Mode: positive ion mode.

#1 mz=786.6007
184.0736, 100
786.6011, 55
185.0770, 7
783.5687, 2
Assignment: Composition C44H85NO8P+; not identified further. Class: Glycerophospholipids. Confidence 0.93. Observed at 6.0 min.

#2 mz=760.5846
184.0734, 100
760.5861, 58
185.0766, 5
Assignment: C42H83NO8P+; most likely C42H82NO8P as [M+H]+. No structure assigned. Class: Glycerophospholipids. Confidence 0.96. Observed at 5.9 min.
Peaks: 760.5861 C42H83NO8P+ (precursor) | 184.0734 C5H15NO4P+

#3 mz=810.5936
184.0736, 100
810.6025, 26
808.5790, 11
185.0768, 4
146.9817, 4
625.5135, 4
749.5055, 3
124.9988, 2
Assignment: C46H85NO8P+; most likely C46H84NO8P as [M+H]+. No structure assigned. Class: Glycerophospholipids. Confidence 0.94. Observed at 5.4 min.

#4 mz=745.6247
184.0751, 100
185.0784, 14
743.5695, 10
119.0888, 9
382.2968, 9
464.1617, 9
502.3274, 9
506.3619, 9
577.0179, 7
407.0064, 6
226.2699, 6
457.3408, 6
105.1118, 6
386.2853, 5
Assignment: SM 37:1;O2, C42H85N2O6P, [M+H]+; sphingomyelin by its class-specific fragments. Observed at 5.6 min.
Peaks: 506.3619 C26H53NO6P+

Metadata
Source: Homo sapiens
Mass spectrometer: maXis
Preparation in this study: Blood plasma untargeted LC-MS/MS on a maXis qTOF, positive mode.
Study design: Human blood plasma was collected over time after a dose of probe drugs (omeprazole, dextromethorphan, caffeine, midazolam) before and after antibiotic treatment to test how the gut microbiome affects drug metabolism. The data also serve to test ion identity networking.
Time: 300 min after dosing
Treatment: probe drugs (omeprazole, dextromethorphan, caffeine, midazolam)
Clinical group: after antibiotics
Method: LC-MS/MS positive mode maXis
Material: blood plasma
Dataset: INN - Drug Metabolism Blood
Tags: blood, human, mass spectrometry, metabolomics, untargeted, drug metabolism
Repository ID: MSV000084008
